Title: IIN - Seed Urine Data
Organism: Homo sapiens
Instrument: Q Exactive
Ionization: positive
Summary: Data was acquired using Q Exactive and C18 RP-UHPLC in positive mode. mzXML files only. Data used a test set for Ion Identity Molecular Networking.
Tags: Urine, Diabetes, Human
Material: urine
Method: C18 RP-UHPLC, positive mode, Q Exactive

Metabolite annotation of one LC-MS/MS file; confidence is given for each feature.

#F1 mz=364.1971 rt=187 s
69.0701	12	C5H9+
79.0544	11	C6H7+
85.0284	10	C4H5O2+
93.0698	28	C7H9+
107.0855	35	C8H11+
109.1011	10	C8H13+
135.1167	100	C10H15+
141.0181	45	C6H5O4+
153.1273	45	C10H17O+
171.1378	16	C10H19O2+
Interpretation: C16H30NO8+; most likely C16H26O8 as [M+NH4]+. No structure assigned. Estimated probability 0.97.

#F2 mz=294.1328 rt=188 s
101.0597	10	C5H9O2+
111.0440	8	C6H7O2+
120.0807	100	C8H10N+
129.0544	6	C6H9O3+
146.0963	5	C10H12N+
166.0862	13	C9H12NO2+
188.1069	12	C12H14NO+
230.1174	11	C14H16NO2+ (loss of CH2O2 + H2O)
248.1278	15	C14H18NO3+ (loss of CH2O2)
276.1212	4
Interpretation: C15H20NO5+; most likely C15H19NO5 as [M+H]+. No structure assigned. Estimated probability 0.99.
Chance of each structure for C15H19NO5 [M+H]+: 6-[(1-carboxy-2-phenylethyl)amino]-6-oxohexanoic acid, O=C(O)CCCCC(=O)NC(Cc1ccccc1)C(=O)O (in silico) 22%; something else 78%

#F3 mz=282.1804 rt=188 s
61.0400	28
110.0712	100	C5H8N3+
156.0768	94	C6H10N3O2+
161.0961	17	C11H13O+
165.0541	14	C9H9O3+
189.0910	9	C12H13O2+ (loss of C2H11N3O)
223.0966	15
236.1184	10
236.1766	17	C13H22N3O+ (loss of CH2O2)
282.1810	28	precursor
Interpretation: C14H24N3O3+; most likely C14H23N3O3 as [M+H]+. No structure assigned. Estimated probability 0.77.

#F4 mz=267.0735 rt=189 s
98.0212	100	C2H5NNaO2+
107.0490	44	C7H7O+
133.0649	14	C9H9O+
149.0961	11
165.0546	10	C9H9O3+
170.0600	69	C11H8NO+ (loss of C2H4NNaO2)
192.0419	72	C11H7NNaO+ (loss of C2H5NO2)
203.1063	12
207.1013	11
267.0737	65	precursor
Interpretation: C13H12N2NaO3+; most likely C13H12N2O3 as [M+Na]+. No structure assigned. Estimated probability 0.96.
Chance of each structure for C13H12N2O3 [M+Na]+: Indolyl-3-acryloylglycine, O=C(O)CNC(=O)C=Cc1c[nH]c2ccccc12 18%; 2-[3-(1H-indol-2-yl)prop-2-enoylamino]acetic acid, O=C(O)CNC(=O)C=Cc1cc2ccccc2[nH]1 18%; something else 64%

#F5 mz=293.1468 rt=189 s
120.0807	8	C8H10N+
123.0527	4	C4H8N2NaO+
146.0963	4	C10H12N+
151.0478	10	C5H8N2NaO2+
152.0318	12	C5H7NNaO3+
169.0583	14	C5H10N2NaO3+
188.1069	11	C12H14NO+
205.1341	3	C12H17N2O+ (loss of CH5NaO3)
276.1200	12	C13H19NNaO4+ (loss of NH3)
293.1467	100	precursor
Interpretation: C13H22N2NaO4+; most likely C13H22N2O4 as [M+Na]+. No structure assigned. Estimated probability 0.89.

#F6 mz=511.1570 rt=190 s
93.0700	10	C7H9+
111.0803	39	C7H11O+
121.0649	10	C8H9O+
139.0753	100	C8H11O2+
141.0182	11	C6H5O4+
157.0860	27	C8H13O3+
170.0597	11	C11H8NO+
221.1540	19
239.1646	11
267.0731	48
Interpretation: Ion formula C26H24N4NaO6+; adduct and structure open. Estimated probability 0.92.
Chance of each structure for C13H12N2O3 [2M+Na]+: Indolyl-3-acryloylglycine, O=C(O)CNC(=O)C=Cc1c[nH]c2ccccc12 30%; 2-[3-(1H-indol-2-yl)prop-2-enoylamino]acetic acid, O=C(O)CNC(=O)C=Cc1cc2ccccc2[nH]1 24%; something else 46%

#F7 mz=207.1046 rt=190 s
55.0183	16	C3H3O+
55.0547	25	C4H7+
73.0286	15	C3H5O2+
83.0856	19	C6H11+
97.1011	48	C7H13+
125.0960	100	C8H13O+ (loss of CH6O2S)
143.1066	34	C8H15O2+ (loss of CH4OS)
147.0803	9
189.0933	10
207.1033	7	precursor
Interpretation: Ion formula C9H19O3S+; adduct and structure open. Estimated probability 0.97.

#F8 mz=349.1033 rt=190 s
85.0284	34	C4H5O2+
86.0318	9
141.0181	16	C6H5O4+
146.0599	51	C9H8NO+
173.0709	100	C10H9N2O+
174.0550	38	C10H8NO2+
190.1225	25
203.1278	10
215.0815	9	C12H11N2O2+
313.0810	14	C16H13N2O5+ (loss of 2 H2O)
Interpretation: C16H17N2O7+; most likely C16H16N2O7 as [M+H]+. No structure assigned. Estimated probability 0.94.
Chance of each structure for C16H16N2O7 [M+H]+: O=C(NC1OC(C(=O)O)C(O)C(O)C1O)c1ccc2ccccc2n1 (in silico) 15%; something else 85%

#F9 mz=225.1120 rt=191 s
107.0491	35	C7H7O+
119.0854	46	C9H11+
125.0596	47	C7H9O2+
147.0803	39	C10H11O+ (loss of C2H6O3)
161.0960	100	C11H13O+ (loss of CH2O2 + H2O)
165.0910	38	C10H13O2+ (loss of C2H4O2)
179.1064	25	C11H15O2+ (loss of CH2O2)
189.0908	93	C12H13O2+ (loss of 2 H2O)
207.1013	35	C12H15O3+ (loss of H2O)
225.1118	29	precursor
Interpretation: Ion formula C12H17O4+; adduct and structure open. Estimated probability 1.00.

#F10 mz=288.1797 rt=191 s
85.0284	100	C4H5O2+
86.0316	28
93.0697	41	C7H9+
121.1011	48	C9H13+
147.1167	45	C11H15+
171.1168	30	C13H15+
189.1276	36	C13H17O+ (loss of CH9NO4)
207.1379	66	C13H19O2+ (loss of CH7NO3)
217.1221	28	C14H17O2+ (loss of H9NO3)
235.1330	23	C14H19O3+ (loss of 2 H2O + NH3)
Interpretation: Ion formula C14H26NO5+; adduct and structure open. Estimated probability 0.99.

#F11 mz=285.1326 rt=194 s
85.0284	44	C4H5O2+
149.0961	15	C10H13O+
165.0545	44	C9H9O3+
167.0702	27	C9H11O3+
189.0908	16	C12H13O2+ (loss of C2H8O4)
203.1064	21	C13H15O2+ (loss of CH6O4)
207.1015	100	C12H15O3+ (loss of C2H6O3)
211.0600	20	C10H11O5+ (loss of C4H10O)
249.1116	28	C14H17O4+ (loss of 2 H2O)
267.1216	22	C14H19O5+ (loss of H2O)
Interpretation: C14H21O6+; most likely C14H20O6 as [M+H]+. No structure assigned. Estimated probability 0.99.
Chance of each structure for C14H20O6 [M+H]+: Cc1c(CCCC(C)O)oc(CCC(=O)O)c1C(=O)O 21%; something else 79%

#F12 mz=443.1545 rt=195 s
85.0285	21	C4H5O2+
165.0546	31	C9H9O3+
189.0910	20	C12H13O2+
203.1066	31	C13H15O2+
207.1016	100	C12H15O3+
221.1172	18	C13H17O3+
231.1016	22	C14H15O3+
233.1172	16	C14H17O3+
249.1118	39	C14H17O4+
267.1222	22	C14H19O5+
Interpretation: Ion formula C20H27O11+; adduct and structure open. Estimated probability 0.99.

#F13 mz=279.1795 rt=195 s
81.0700	33	C6H9+
107.0855	26	C8H11+
109.1012	68	C8H13+
123.1168	24	C9H15+
133.1011	100	C10H13+
141.1273	49	C9H17O+
151.1117	61	C10H15O+
169.1223	85	C10H17O2+
199.1326	26	C11H19O3+ (loss of C2H8O3)
243.1591	26	C13H23O4+ (loss of 2 H2O)
Interpretation: C13H27O6+; most likely C13H26O6 as [M+H]+. No structure assigned. Estimated probability 0.94.

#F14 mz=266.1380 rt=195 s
123.0804	54	C8H11O+
163.0025	48
164.0704	100	C9H10NO2+
165.0547	78	C9H9O3+
203.1063	65	C13H15O2+ (loss of CH5NO2)
206.1175	89	C12H16NO2+ (loss of C2H4O2)
207.1016	90	C12H15O3+ (loss of C2H5NO)
231.1014	37	C14H15O3+ (loss of H2O + NH3)
248.1280	27	C14H18NO3+ (loss of H2O)
266.1385	31	precursor
Interpretation: Ion formula C14H20NO4+; adduct and structure open. Estimated probability 0.98.

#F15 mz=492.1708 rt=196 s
179.0700	24	C10H11O3+
203.1099	28
221.0809	60	C12H13O4+
239.0913	81	C12H15O5+
263.0910	21	C14H15O5+
281.1014	100	C14H17O6+
299.1118	59	C14H19O7+
403.1278	15
421.1127	16	C20H21O10+ (loss of H9NO3)
439.1241	19	C20H23O11+ (loss of 2 H2O + NH3)
Interpretation: C20H30NO13+; most likely C20H26O13 as [M+NH4]+. No structure assigned. Estimated probability 0.98.

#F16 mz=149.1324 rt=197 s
67.0545	14	C5H7+ (loss of C6H10)
69.0702	10	C5H9+ (loss of C6H8)
79.0544	30	C6H7+ (loss of C5H10)
81.0700	42	C6H9+ (loss of C5H8)
86.0601	7
93.0699	61	C7H9+ (loss of C4H8)
95.0854	7	C7H11+ (loss of C4H6)
107.0855	53	C8H11+ (loss of C3H6)
121.1011	23	C9H13+ (loss of C2H4)
149.1325	100	precursor
Interpretation: Ion formula C11H17+; adduct and structure open. Estimated probability 1.00.

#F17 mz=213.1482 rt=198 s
67.0545	22	C5H7+
69.0702	18	C5H9+
71.0858	17	C5H11+
79.0544	25	C6H7+
81.0700	33	C6H9+
93.0699	57	C7H9+
99.0804	18	C6H11O+
107.0855	34	C8H11+
121.1011	19	C9H13+ (loss of C3H8O3)
149.1325	100	C11H17+ (loss of CH2O2 + H2O)
Interpretation: Ion formula C12H21O3+; adduct and structure open. Estimated probability 1.00.

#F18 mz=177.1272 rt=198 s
79.0544	24	C6H7+ (loss of C6H10O)
81.0700	22	C6H9+ (loss of C6H8O)
93.0698	47	C7H9+ (loss of C5H8O)
107.0855	32	C8H11+ (loss of C4H6O)
121.1011	19	C9H13+ (loss of C3H4O)
130.0649	15
133.1010	18	C10H13+ (loss of C2H4O)
149.1325	46	C11H17+ (loss of CO)
159.1168	26	C12H15+ (loss of H2O)
177.1272	100	precursor
Interpretation: Ion formula C12H17O+; adduct and structure open. Estimated probability 1.00.

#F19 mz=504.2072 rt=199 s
86.0964	5
153.0546	6	C8H9O3+
197.0808	100	C10H13O4+
261.1121	4	C15H17O4+
287.1161	11
293.1378	25	C16H21O5+
445.1373	4
Interpretation: C22H34NO12+; most likely C22H30O12 as [M+NH4]+. No structure assigned. Estimated probability 0.97.

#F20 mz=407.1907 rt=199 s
81.0700	12	C6H9+
93.0699	19	C7H9+
99.0804	11	C6H11O+
107.0855	15	C8H11+
135.1167	13	C10H15+
149.1325	100	C11H17+
167.1429	11	C11H19O+
177.1273	16	C12H17O+
195.1379	21	C12H19O2+
213.1485	12	C12H21O3+
Interpretation: Ion formula C18H31O10+; adduct and structure open. Estimated probability 0.99.
